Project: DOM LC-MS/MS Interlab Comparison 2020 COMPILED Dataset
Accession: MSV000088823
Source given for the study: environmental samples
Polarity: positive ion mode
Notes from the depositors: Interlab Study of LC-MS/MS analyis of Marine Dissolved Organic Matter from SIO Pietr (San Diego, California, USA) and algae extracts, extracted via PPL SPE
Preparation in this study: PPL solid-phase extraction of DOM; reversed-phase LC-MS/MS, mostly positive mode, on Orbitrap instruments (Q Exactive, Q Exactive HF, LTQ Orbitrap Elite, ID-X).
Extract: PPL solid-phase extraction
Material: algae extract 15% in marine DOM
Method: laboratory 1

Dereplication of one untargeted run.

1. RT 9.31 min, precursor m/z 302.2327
strong (>30%): 225.185 [C14H25O2+ (C2H7NO2 lost)] 253.180 [C15H25O3+ (CH7NO lost)]
medium (5-30%): 135.117 [C10H15+ (C6H17NO4 lost)] 189.164 [C14H21+ (C2H11NO4 lost)] 235.169 [C15H23O2+ (CH9NO2 lost)]
weak (<5%): 81.070 93.070 95.049 95.086 107.086 109.101 111.081 119.086 133.101 147.117 199.148 217.159 267.196 [C16H27O3+ (H2O + NH3 lost)]
Interpretation: Ion formula C16H32NO4+; adduct and structure open. Estimated probability 1.00.

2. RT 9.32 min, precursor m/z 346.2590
strong (>30%): 81.070 [C6H9+] 95.086 [C7H11+] 109.101 [C8H13+] 121.101 [C9H13+] 123.117 [C9H15+] 133.101 [C10H13+] 135.117 [C10H15+] 151.112 [C10H15O+ (C8H21NO4 lost)] 215.180 [C16H23+ (C2H13NO5 lost)] 233.190 [C16H25O+ (C2H11NO4 lost)] 251.201 [C16H27O2+ (C2H9NO3 lost)] 261.185 [C17H25O2+ (CH11NO3 lost)] 265.216 [C17H29O2+ (CH7NO3 lost)] 279.195 [C17H27O3+ (CH9NO2 lost)] 297.206 [C17H29O4+ (CH7NO lost)]
medium (5-30%): 137.096 [C9H13O+] 149.133 [C11H17+ (C7H19NO5 lost)] 311.222 [C18H31O4+ (H2O + NH3 lost)]
Interpretation: Ion formula C18H36NO5+; adduct and structure open. Estimated probability 1.00.

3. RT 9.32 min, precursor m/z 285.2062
strong (>30%): 225.185 [C14H25O2+ (C2H4O2 lost)] 235.169 [C15H23O2+ (CH6O2 lost)] 253.180 [C15H25O3+ (CH4O lost)] 267.196 [C16H27O3+ (H2O lost)]
medium (5-30%): 81.070 [C6H9+] 95.049 [C6H7O+ (C10H22O3 lost)] 95.086 [C7H11+ (C9H18O4 lost)] 107.086 [C8H11+ (C8H18O4 lost)] 109.101 [C8H13+ (C8H16O4 lost)] 119.086 [C9H11+ (C7H18O4 lost)] 121.101 [C9H13+ (C7H16O4 lost)] 133.101 [C10H13+ (C6H16O4 lost)] 135.117 [C10H15+ (C6H14O4 lost)] 147.117 [C11H15+ (C5H14O4 lost)] 175.148 [C13H19+ (C3H10O4 lost)] 189.164 [C14H21+ (C2H8O4 lost)] 207.174 [C14H23O+ (C2H6O3 lost)] 217.159 [C15H21O+ (CH8O3 lost)]
Interpretation: Ion C16H29O4+, likely [M+H]+ of C16H28O4; structure open. Estimated probability 0.94.

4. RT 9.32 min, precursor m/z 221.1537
strong (>30%): 119.086 [C9H11+ (C5H10O2 lost)] 133.101 [C10H13+ (C4H8O2 lost)] 161.096 [C11H13O+ (C3H8O lost)] 175.148 [C13H19+ (CH2O2 lost)] 193.159 [C13H21O+ (CO lost)] 221.154 [C14H21O2+ (precursor)]
medium (5-30%): 81.070 [C6H9+ (C8H12O2 lost)] 91.054 [C7H7+ (C7H14O2 lost)] 95.086 [C7H11+ (C7H10O2 lost)] 105.070 [C8H9+ (C6H12O2 lost)] 107.086 [C8H11+ (C6H10O2 lost)] 109.101 [C8H13+ (C6H8O2 lost)] 121.101 [C9H13+ (C5H8O2 lost)] 147.081 [C10H11O+ (C4H10O lost)] 147.117 [C11H15+ (C3H6O2 lost)] 161.133 [C12H17+ (C2H4O2 lost)] 185.132 [C14H17+ (2 H2O lost)] 203.143 [C14H19O+ (H2O lost)]
Interpretation: Ion formula C14H21O2+; adduct and structure open. Estimated probability 1.00.

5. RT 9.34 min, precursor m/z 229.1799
strong (>30%): 81.070 [C6H9+ (C7H16O3 lost)] 95.086 [C7H11+ (C6H14O3 lost)] 109.101 [C8H13+ (C5H12O3 lost)] 151.148 [C11H19+ (C2H6O3 lost)] 161.133 [C12H17+ (CH8O3 lost)] 215.164 [C12H23O3+ (CH2 lost)]
medium (5-30%): 79.054 [C6H7+ (C7H18O3 lost)] 83.086 [C6H11+ (C7H14O3 lost)] 87.081 [C5H11O+ (C8H14O2 lost)] 93.070 [C7H9+ (C6H16O3 lost)] 97.065 [C6H9O+ (C7H16O2 lost)] 97.101 [C7H13+ (C6H12O3 lost)] 105.070 [C8H9+ (C5H16O3 lost)] 119.086 [C9H11+ (C4H14O3 lost)] 121.101 [C9H13+ (C4H12O3 lost)] 133.101 [C10H13+ (C3H12O3 lost)] 169.159 [C11H21O+ (C2H4O2 lost)] 197.154 [C12H21O2+ (CH4O lost)]
Interpretation: Ion C13H25O3+, likely [M+H]+ of C13H24O3; structure open. Class: Fatty Acyls. Estimated probability 0.99.

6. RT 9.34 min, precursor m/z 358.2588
strong (>30%): 123.081 [C8H11O+] 291.195 [C18H27O3+ (CH9NO2 lost)] 309.206 [C18H29O4+ (CH7NO lost)]
medium (5-30%): 81.070 [C6H9+] 95.049 [C6H7O+] 95.086 [C7H11+] 107.086 [C8H11+] 109.065 [C7H9O+] 109.101 [C8H13+] 121.101 [C9H13+] 133.101 [C10H13+] 245.191 [C17H25O+ (C2H11NO4 lost)] 253.108 263.201 [C17H27O2+ (C2H9NO3 lost)] 273.185 [C18H25O2+ (CH11NO3 lost)] 277.144 309.170 323.222 [C19H31O4+ (H2O + NH3 lost)]
Interpretation: Ion formula C19H36NO5+; adduct and structure open. Estimated probability 1.00.

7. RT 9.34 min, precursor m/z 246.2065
strong (>30%): 215.164 [C12H23O3+ (CH5N lost)]
medium (5-30%): 81.070 [C6H9+ (C7H19NO3 lost)] 83.086 [C6H11+ (C7H17NO3 lost)] 95.086 [C7H11+ (C6H17NO3 lost)] 109.101 [C8H13+ (C5H15NO3 lost)] 121.101 [C9H13+ (C4H15NO3 lost)] 151.148 [C11H19+ (C2H9NO3 lost)] 161.133 [C12H17+ (CH11NO3 lost)] 197.154 [C12H21O2+ (CH7NO lost)] 229.180 [C13H25O3+ (NH3 lost)]
weak (<5%): 93.070 97.065 97.101 105.070 119.086 133.101 169.159 179.143
Interpretation: Ion formula C13H28NO3+; adduct and structure open. Estimated probability 1.00.

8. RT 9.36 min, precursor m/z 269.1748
strong (>30%): 95.086 [C7H11+ (C8H14O4 lost)] 107.086 [C8H11+ (C7H14O4 lost)] 109.101 [C8H13+ (C7H12O4 lost)] 149.133 [C11H17+ (C4H8O4 lost)] 151.148 [C11H19+ (C4H6O4 lost)] 167.143 [C11H19O+ (C4H6O3 lost)] 191.143 [C13H19O+ (C2H6O3 lost)] 195.138 [C12H19O2+ (C3H6O2 lost)] 219.138 [C14H19O2+ (CH6O2 lost)] 237.149 [C14H21O3+ (CH4O lost)] 255.160 [C14H23O4+ (CH2 lost)] 269.176 [C15H25O4+ (precursor)]
medium (5-30%): 81.070 [C6H9+ (C9H16O4 lost)] 121.101 [C9H13+ (C6H12O4 lost)] 135.081 [C9H11O+ (C6H14O3 lost)] 135.117 [C10H15+ (C5H10O4 lost)] 209.154 [C13H21O2+ (C2H4O2 lost)] 251.201
Interpretation: Ion formula C15H25O4+; adduct and structure open. May be an in-source fragment. Estimated probability 1.00.

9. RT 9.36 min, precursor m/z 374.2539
strong (>30%): 183.138 [C11H19O2+ (C8H17NO4 lost)] 275.165 [C17H23O3+ (C2H13NO3 lost)] 293.175 [C17H25O4+ (C2H11NO2 lost)] 307.191 [C18H27O4+ (CH9NO2 lost)]
medium (5-30%): 81.070 [C6H9+] 95.086 [C7H11+] 109.101 [C8H13+] 137.096 [C9H13O+] 165.091 [C10H13O2+] 229.159 [C16H21O+ (C3H15NO5 lost)] 247.170 [C16H23O2+ (C3H13NO4 lost)] 257.154 [C17H21O2+ (C2H15NO4 lost)] 261.185 [C17H25O2+ (C2H11NO4 lost)] 265.180 [C16H25O3+ (C3H11NO3 lost)] 279.196 [C17H27O3+ (C2H9NO3 lost)] 289.180 [C18H25O3+ (CH11NO3 lost)] 289.216 325.204
Interpretation: Ion C19H36NO6+, likely [M+NH4]+ of C19H32O6; structure open. Estimated probability 0.96.

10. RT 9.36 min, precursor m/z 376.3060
strong (>30%): 109.101 [C8H13+] 155.107 [C9H15O2+] 173.117 [C9H17O3+] 187.133 [C10H19O3+ (C10H23NO2 lost)] 277.216 [C18H29O2+ (C2H13NO3 lost)]
medium (5-30%): 81.070 [C6H9+] 93.070 [C7H9+] 95.086 [C7H11+] 97.101 [C7H13+] 107.086 [C8H11+] 125.096 [C8H13O+] 135.081 [C9H11O+] 135.117 [C10H15+] 149.133 [C11H17+] 195.138 [C12H19O2+ (C8H23NO3 lost)] 203.128 [C10H19O4+ (C10H23NO lost)] 309.242 [C19H33O3+ (CH9NO2 lost)] 323.258 [C20H35O3+ (2 H2O + NH3 lost)]
Interpretation: Ion C20H42NO5+, likely [M+NH4]+ of C20H38O5; structure open. Class: Fatty Acyls. Estimated probability 0.93.

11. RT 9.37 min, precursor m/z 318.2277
strong (>30%): 237.149 [C14H21O3+ (C2H11NO2 lost)] 255.159 [C14H23O4+ (C2H9NO lost)] 269.175 [C15H25O4+ (CH7NO lost)]
medium (5-30%): 81.070 [C6H9+] 95.086 [C7H11+] 113.060 [C6H9O2+] 135.117 [C10H15+ (C6H17NO5 lost)] 149.133 [C11H17+ (C5H15NO5 lost)] 167.143 [C11H19O+ (C5H13NO4 lost)] 173.133 [C13H17+ (C3H15NO5 lost)] 191.143 [C13H19O+ (C3H13NO4 lost)] 195.138 201.128 [C14H17O+ (C2H15NO4 lost)] 209.154 [C13H21O2+ (C3H11NO3 lost)] 219.138 [C14H19O2+ (C2H13NO3 lost)]
weak (<5%): 107.086 [C8H11+] 109.101 [C8H13+] 223.169 [C14H23O2+ (C2H9NO3 lost)]
Interpretation: Ion C16H32NO5+, likely [M+NH4]+ of C16H28O5; structure open. Estimated probability 0.95.
Candidates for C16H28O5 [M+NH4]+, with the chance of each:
dimethyl 3-oxotetradecanedioate, COC(=O)CCCCCCCCCCC(=O)CC(=O)OC (0.33)
not listed (0.67)

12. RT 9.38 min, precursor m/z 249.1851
strong (>30%): 213.164 [C16H21+ (2 H2O lost)] 249.185 [C16H25O2+ (precursor)]
medium (5-30%): 95.086 [C7H11+ (C9H14O2 lost)] 107.086 [C8H11+ (C8H14O2 lost)] 121.101 [C9H13+ (C7H12O2 lost)] 133.101 [C10H13+ (C6H12O2 lost)] 147.117 [C11H15+ (C5H10O2 lost)] 161.133 [C12H17+ (C4H8O2 lost)] 163.148 [C12H19+ (C4H6O2 lost)] 165.128 [C11H17O+ (C5H8O lost)] 171.117 [C13H15+ (C3H10O2 lost)] 173.133 [C13H17+ (C3H8O2 lost)] 177.164 [C13H21+ (C3H4O2 lost)] 189.164 [C14H21+ (C2H4O2 lost)] 203.180 [C15H23+ (CH2O2 lost)] 207.174 [C14H23O+ (C2H2O lost)] 221.190 [C15H25O+ (CO lost)] 231.175 [C16H23O+ (H2O lost)]
Interpretation: Ion formula C16H25O2+; adduct and structure open. Estimated probability 1.00.

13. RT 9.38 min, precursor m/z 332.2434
strong (>30%): 149.060 [C9H9O2+ (C8H25NO3 lost)]
medium (5-30%): 91.054 [C7H7+] 95.086 [C7H11+] 105.034 [C7H5O+] 109.101 [C8H13+] 123.117 [C9H15+] 129.091 [C7H13O2+] 173.118 [C9H17O3+ (C8H17NO2 lost)] 237.185 [C15H25O2+ (C2H9NO3 lost)] 265.180 [C16H25O3+ (CH9NO2 lost)] 283.191 [C16H27O4+ (CH7NO lost)]
weak (<5%): 81.070 [C6H9+] 83.086 111.081 113.096 125.060 143.071 240.269
Interpretation: Ion formula C17H34NO5+; adduct and structure open. Estimated probability 0.92.

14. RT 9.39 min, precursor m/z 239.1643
strong (>30%): 151.112 [C10H15O+ (C4H8O2 lost)] 161.133 [C12H17+ (C2H6O3 lost)]
medium (5-30%): 81.070 [C6H9+ (C8H14O3 lost)] 95.086 [C7H11+ (C7H12O3 lost)] 105.070 [C8H9+ (C6H14O3 lost)] 109.065 [C7H9O+ (C7H14O2 lost)] 109.101 [C8H13+ (C6H10O3 lost)] 119.086 [C9H11+ (C5H12O3 lost)] 123.081 [C8H11O+ (C6H12O2 lost)] 133.101 [C10H13+ (C4H10O3 lost)] 147.117 [C11H15+ (C3H8O3 lost)] 165.127 [C11H17O+ (C3H6O2 lost)] 179.143 [C12H19O+ (C2H4O2 lost)] 189.128 [C13H17O+ (CH6O2 lost)] 207.138 [C13H19O2+ (CH4O lost)] 211.169 221.154 [C14H21O2+ (H2O lost)] 239.164 [C14H23O3+ (precursor)]
Interpretation: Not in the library, but it fragments like Methyl jasmonate (CCC=CCC1C(=O)CCC1CC(=O)OC) offset by +14.0157 = +CH2. Likely C14H22O3, observed as [M+H]+. Reads as one more CH2 (methylated form or homolog). The scaffold is a hypothesis.

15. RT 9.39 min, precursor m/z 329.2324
strong (>30%): 81.070 [C6H9+] 95.086 [C7H11+] 109.101 [C8H13+] 135.117 [C10H15+ (C8H18O5 lost)] 251.201 [C16H27O2+ (C2H6O3 lost)] 261.185 [C17H25O2+ (CH8O3 lost)] 279.196 [C17H27O3+ (CH6O2 lost)] 297.206 [C17H29O4+ (CH4O lost)]
medium (5-30%): 97.065 [C6H9O+] 107.086 [C8H11+] 121.101 [C9H13+] 123.117 [C9H15+] 133.101 [C10H13+ (C8H20O5 lost)] 149.133 [C11H17+ (C7H16O5 lost)] 209.190 215.180 [C16H23+ (C2H10O5 lost)] 233.190 [C16H25O+ (C2H8O4 lost)] 265.217 [C17H29O2+ (CH2O2 + H2O lost)]
Interpretation: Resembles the [M+H]+ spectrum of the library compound (O=C(O)CCCCCCCCCCC(=O)CCCCC(=O)O, m/z 315.2166); the precursor differs by +CH2. Likely C18H32O5, observed as [M+H]+. The link is tentative.

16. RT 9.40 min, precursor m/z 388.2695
strong (>30%): 261.185 [C17H25O2+ (C3H13NO4 lost)] 307.191 [C18H27O4+ (C2H11NO2 lost)]
medium (5-30%): 81.070 [C6H9+] 95.086 [C7H11+] 107.086 [C8H11+] 109.101 [C8H13+] 111.044 [C6H7O2+] 121.101 [C9H13+] 133.101 [C10H13+] 147.117 [C11H15+] 167.107 [C10H15O2+] 201.164 [C15H21+ (C5H17NO6 lost)] 225.165 [C17H21+ (C3H17NO6 lost)] 243.175 [C17H23O+ (C3H15NO5 lost)] 275.201 [C18H27O2+ (C2H11NO4 lost)] 289.180 [C18H25O3+ (C2H13NO3 lost)] 321.207 [C19H29O4+ (CH9NO2 lost)] 339.218 [C19H31O5+ (CH7NO lost)]
Interpretation: Ion C20H38NO6+, likely [M+NH4]+ of C20H34O6; structure open. Estimated probability 0.98.

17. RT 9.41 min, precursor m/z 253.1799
strong (>30%): 119.086 [C9H11+ (C6H14O3 lost)] 141.055 175.148 [C13H19+ (C2H6O3 lost)] 197.117 [C11H17O3+ (C4H8 lost)] 221.154 [C14H21O2+ (CH4O lost)] 253.180 [C15H25O3+ (precursor)]
medium (5-30%): 81.070 [C6H9+ (C9H16O3 lost)] 95.086 [C7H11+ (C8H14O3 lost)] 123.044 123.080 [C8H11O+ (C7H14O2 lost)] 133.101 [C10H13+ (C5H12O3 lost)] 137.096 [C9H13O+ (C6H12O2 lost)] 165.091 [C10H13O2+ (C5H12O lost)] 179.107 [C11H15O2+ (C4H10O lost)] 179.143 [C12H19O+ (C3H6O2 lost)] 193.159 [C13H21O+ (C2H4O2 lost)] 203.143 [C14H19O+ (CH6O2 lost)] 235.170 [C15H23O2+ (H2O lost)]
Interpretation: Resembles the [M+H]+ spectrum of Methyl jasmonate (CCC=CCC1C(=O)CCC1CC(=O)OC, m/z 225.1485); the precursor differs by +C2H4. Formula C15H24O3, [M+H]+. Treat the relationship as a lead only.

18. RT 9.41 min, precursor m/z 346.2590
strong (>30%): 95.086 [C7H11+] 215.180 [C16H23+ (C2H13NO5 lost)] 233.190 [C16H25O+ (C2H11NO4 lost)] 251.201 [C16H27O2+ (C2H9NO3 lost)] 261.185 [C17H25O2+ (CH11NO3 lost)] 265.216 [C17H29O2+ (CH7NO3 lost)] 279.196 [C17H27O3+ (CH9NO2 lost)] 297.206 [C17H29O4+ (CH7NO lost)]
medium (5-30%): 81.070 [C6H9+] 109.101 [C8H13+] 115.039 [C5H7O3+] 121.101 [C9H13+] 123.117 [C9H15+] 125.023 [C6H5O3+] 133.101 [C10H13+] 135.117 [C10H15+] 209.190 [C14H25O+ (C4H11NO4 lost)] 311.222 [C18H31O4+ (H2O + NH3 lost)]
Interpretation: Ion formula C18H36NO5+; adduct and structure open. Estimated probability 1.00.

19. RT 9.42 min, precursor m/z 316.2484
strong (>30%): 267.196 [C16H27O3+ (CH7NO lost)]
medium (5-30%): 81.070 [C6H9+] 95.086 [C7H11+] 107.086 [C8H11+] 109.101 [C8H13+] 111.081 [C7H11O+] 121.101 [C9H13+ (C8H21NO4 lost)] 123.117 [C9H15+ (C8H19NO4 lost)] 133.101 [C10H13+ (C7H21NO4 lost)] 135.117 [C10H15+ (C7H19NO4 lost)] 147.117 [C11H15+ (C6H19NO4 lost)] 203.180 [C15H23+ (C2H11NO4 lost)] 221.190 [C15H25O+ (C2H9NO3 lost)] 239.201 [C15H27O2+ (C2H7NO2 lost)] 249.185 [C16H25O2+ (CH9NO2 lost)] 263.201 [C17H27O2+ (2 H2O + NH3 lost)] 281.212 [C17H29O3+ (H2O + NH3 lost)] 284.194
Interpretation: Ion formula C17H34NO4+; adduct and structure open. Estimated probability 1.00.

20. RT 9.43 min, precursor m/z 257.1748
strong (>30%): 119.086 [C9H11+ (C5H14O4 lost)] 175.148 [C13H19+ (CH6O4 lost)] 257.175 [C14H25O4+ (precursor)]
medium (5-30%): 81.070 [C6H9+ (C8H16O4 lost)] 83.086 [C6H11+ (C8H14O4 lost)] 93.070 [C7H9+ (C7H16O4 lost)] 95.086 [C7H11+ (C7H14O4 lost)] 109.101 [C8H13+ (C6H12O4 lost)] 121.101 [C9H13+ (C5H12O4 lost)] 123.081 [C8H11O+ (C6H14O3 lost)] 133.101 [C10H13+ (C4H12O4 lost)] 137.096 [C9H13O+ (C5H12O3 lost)] 147.117 [C11H15+ (C3H10O4 lost)] 185.133 [C14H17+ (H8O4 lost)] 193.159 [C13H21O+ (CH2O2 + H2O lost)] 203.143 [C14H19O+ (3 H2O lost)] 221.154 [C14H21O2+ (2 H2O lost)] 239.164 [C14H23O3+ (H2O lost)]
Interpretation: Ion formula C14H25O4+; adduct and structure open. Class: Fatty Acyls. Estimated probability 1.00.

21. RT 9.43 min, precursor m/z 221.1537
strong (>30%): 93.070 [C7H9+ (C7H12O2 lost)] 119.086 [C9H11+ (C5H10O2 lost)] 175.148 [C13H19+ (CH2O2 lost)] 185.133 [C14H17+ (2 H2O lost)] 193.159 [C13H21O+ (CO lost)] 203.143 [C14H19O+ (H2O lost)] 221.154 [C14H21O2+ (precursor)]
medium (5-30%): 79.055 [C6H7+ (C8H14O2 lost)] 81.070 [C6H9+ (C8H12O2 lost)] 91.054 [C7H7+ (C7H14O2 lost)] 95.086 [C7H11+ (C7H10O2 lost)] 105.070 [C8H9+ (C6H12O2 lost)] 107.086 [C8H11+ (C6H10O2 lost)] 121.101 [C9H13+ (C5H8O2 lost)] 123.081 [C8H11O+ (C6H10O lost)] 133.101 [C10H13+ (C4H8O2 lost)] 137.096 [C9H13O+ (C5H8O lost)] 161.133 [C12H17+ (C2H4O2 lost)]
Interpretation: Ion formula C14H21O2+; adduct and structure open. Estimated probability 1.00.

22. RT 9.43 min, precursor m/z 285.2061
strong (>30%): 95.086 [C7H11+ (C9H18O4 lost)] 133.101 [C10H13+ (C6H16O4 lost)] 175.148 [C13H19+ (C3H10O4 lost)] 189.164 [C14H21+ (C2H8O4 lost)] 207.175 [C14H23O+ (C2H6O3 lost)] 221.154 [C14H21O2+ (C2H8O2 lost)] 235.169 [C15H23O2+ (CH6O2 lost)] 253.180 [C15H25O3+ (CH4O lost)]
medium (5-30%): 81.070 [C6H9+] 107.086 [C8H11+ (C8H18O4 lost)] 109.101 [C8H13+ (C8H16O4 lost)] 119.086 [C9H11+ (C7H18O4 lost)] 123.081 [C8H11O+ (C8H18O3 lost)] 137.096 [C9H13O+ (C7H16O3 lost)] 147.117 [C11H15+ (C5H14O4 lost)] 193.159 [C13H21O+ (C3H8O3 lost)] 217.159 [C15H21O+ (CH8O3 lost)] 267.197
Interpretation: Ion C16H29O4+, likely [M+H]+ of C16H28O4; structure open. Estimated probability 0.85.

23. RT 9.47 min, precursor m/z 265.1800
strong (>30%): 205.159 [C14H21O+ (C2H4O2 lost)] 233.154 [C15H21O2+ (CH4O lost)] 265.180 [C16H25O3+ (precursor)]
medium (5-30%): 81.070 [C6H9+ (C10H16O3 lost)] 95.086 [C7H11+ (C9H14O3 lost)] 107.086 [C8H11+ (C8H14O3 lost)] 109.101 [C8H13+ (C8H12O3 lost)] 121.102 [C9H13+ (C7H12O3 lost)] 135.081 [C9H11O+ (C7H14O2 lost)] 145.101 [C11H13+ (C5H12O3 lost)] 159.117 [C12H15+ (C4H10O3 lost)] 163.112 [C11H15O+ (C5H10O2 lost)] 173.133 [C13H17+ (C3H8O3 lost)] 177.128 [C12H17O+ (C4H8O2 lost)] 187.148 [C14H19+ (C2H6O3 lost)] 191.106 [C12H15O2+ (C4H10O lost)] 191.143 [C13H19O+ (C3H6O2 lost)] 247.169 [C16H23O2+ (H2O lost)]
Interpretation: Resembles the [M+H-2H2O]+ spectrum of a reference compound (COC(=O)C1=CC(O)C23OOC1CC2(C)CCC3C(C)C, m/z 261.1485); the precursor differs by +H4. That gives C16H25O3+. Treat the relationship as a lead only.

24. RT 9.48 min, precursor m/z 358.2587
strong (>30%): 263.201 [C17H27O2+ (C2H9NO3 lost)] 291.196 [C18H27O3+ (CH9NO2 lost)] 309.206 [C18H29O4+ (CH7NO lost)]
medium (5-30%): 81.070 [C6H9+] 95.086 [C7H11+] 107.086 [C8H11+] 109.101 [C8H13+] 121.101 [C9H13+] 140.143 152.107 [C9H14NO+] 184.133 [C10H18NO2+ (C9H18O3 lost)] 239.201 [C15H27O2+ (C4H9NO3 lost)] 245.190 [C17H25O+ (C2H11NO4 lost)] 249.148 273.186 [C18H25O2+ (CH11NO3 lost)] 281.211 [C17H29O3+ (C2H7NO2 lost)] 323.223 327.217 [C18H31O5+ (CH5N lost)]
Interpretation: Ion formula C19H36NO5+; adduct and structure open. Estimated probability 1.00.

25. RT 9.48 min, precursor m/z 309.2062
strong (>30%): 137.060 [C8H9O2+ (C10H20O2 lost)] 277.180 [C17H25O3+ (CH4O lost)]
medium (5-30%): 81.070 [C6H9+] 95.086 [C7H11+] 111.044 [C6H7O2+ (C12H22O2 lost)] 121.101 [C9H13+ (C9H16O4 lost)] 133.101 [C10H13+ (C8H16O4 lost)] 135.117 [C10H15+ (C8H14O4 lost)] 147.117 [C11H15+ (C7H14O4 lost)] 161.096 [C11H13O+ (C7H16O3 lost)] 193.123 [C12H17O2+ (C6H12O2 lost)] 203.180 [C15H23+ (C3H6O4 lost)] 217.123 231.175 [C16H23O+ (C2H6O3 lost)] 249.149 [C15H21O3+ (C3H8O lost)] 249.185 [C16H25O2+ (C2H4O2 lost)] 277.145 295.191 [C17H27O4+ (CH2 lost)]
Interpretation: Ion formula C18H29O4+; adduct and structure open. Estimated probability 0.98.

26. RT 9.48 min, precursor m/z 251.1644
strong (>30%): 95.086 [C7H11+ (C8H12O3 lost)] 107.086 [C8H11+ (C7H12O3 lost)] 121.101 [C9H13+ (C6H10O3 lost)] 173.133 [C13H17+ (C2H6O3 lost)] 177.128 [C12H17O+ (C3H6O2 lost)] 191.143 [C13H19O+ (C2H4O2 lost)] 219.138 [C14H19O2+ (CH4O lost)] 251.163 [C15H23O3+ (precursor)]
medium (5-30%): 81.070 [C6H9+ (C9H14O3 lost)] 93.070 [C7H9+ (C8H14O3 lost)] 109.101 [C8H13+ (C7H10O3 lost)] 131.086 [C10H11+ (C5H12O3 lost)] 133.101 [C10H13+ (C5H10O3 lost)] 135.117 [C10H15+ (C5H8O3 lost)] 145.101 [C11H13+ (C4H10O3 lost)] 149.132 [C11H17+ (C4H6O3 lost)] 159.117 [C12H15+ (C3H8O3 lost)] 233.190
Interpretation: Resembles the [M+H]+ spectrum of Methyl jasmonate (CCC=CCC1C(=O)CCC1CC(=O)OC, m/z 225.1485); the precursor differs by +C2H2. Formula C15H22O3, [M+H]+. The scaffold is a hypothesis.

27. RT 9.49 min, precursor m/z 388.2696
strong (>30%): 115.039 [C5H7O3+] 261.185 [C17H25O2+ (C3H13NO4 lost)] 289.180 [C18H25O3+ (C2H13NO3 lost)] 307.190 [C18H27O4+ (C2H11NO2 lost)] 321.207 [C19H29O4+ (CH9NO2 lost)]
medium (5-30%): 81.070 [C6H9+] 95.086 [C7H11+] 107.086 [C8H11+] 109.101 [C8H13+] 119.086 [C9H11+] 121.101 [C9H13+] 133.101 [C10H13+] 243.175 [C17H23O+ (C3H15NO5 lost)] 271.170 [C18H23O2+ (C2H15NO4 lost)] 275.201 [C18H27O2+ (C2H11NO4 lost)] 293.212 [C18H29O3+ (C2H9NO3 lost)] 303.196 [C19H27O3+ (CH11NO3 lost)] 339.218
Interpretation: Ion C20H38NO6+, likely [M+NH4]+ of C20H34O6; structure open. Estimated probability 0.99.

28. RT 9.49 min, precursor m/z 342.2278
strong (>30%): 149.096 [C10H13O+ (C8H19NO4 lost)] 229.159 [C16H21O+ (C2H11NO4 lost)] 247.169 [C16H23O2+ (C2H9NO3 lost)] 275.164 [C17H23O3+ (CH9NO2 lost)] 279.196 [C17H27O3+ (CH5NO2 lost)] 293.175 [C17H25O4+ (CH7NO lost)] 325.201 [C18H29O5+ (NH3 lost)]
medium (5-30%): 107.086 [C8H11+] 165.091 [C10H13O2+ (C8H19NO3 lost)] 191.107 199.148 [C15H19+ (C3H13NO5 lost)] 201.164 [C15H21+ (C3H11NO5 lost)] 215.143 [C15H19O+ (C3H13NO4 lost)] 219.102 231.175 [C16H23O+ (C2H9NO4 lost)] 233.117 257.154 [C17H21O2+ (CH11NO3 lost)] 311.185 [C17H27O5+ (CH5N lost)]
Interpretation: Ion C18H32NO5+, likely [M+NH4]+ of C18H28O5; structure open. Estimated probability 0.99.

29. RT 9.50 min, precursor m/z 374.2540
strong (>30%): 275.164 [C17H23O3+ (C2H13NO3 lost)] 307.191 [C18H27O4+ (CH9NO2 lost)]
medium (5-30%): 195.102 [C11H15O3+ (C8H21NO3 lost)] 233.154 247.169 [C16H23O2+ (C3H13NO4 lost)] 265.180 [C16H25O3+ (C3H11NO3 lost)] 293.175 [C17H25O4+ (C2H11NO2 lost)] 339.218 [C19H31O5+ (H2O + NH3 lost)]
weak (<5%): 81.070 95.049 [C6H7O+] 95.086 115.039 [C5H7O3+] 123.080 [C8H11O+] 151.076 223.096 251.164 325.202 343.212
Interpretation: Ion C19H36NO6+, likely [M+NH4]+ of C19H32O6; structure open. Estimated probability 0.99.
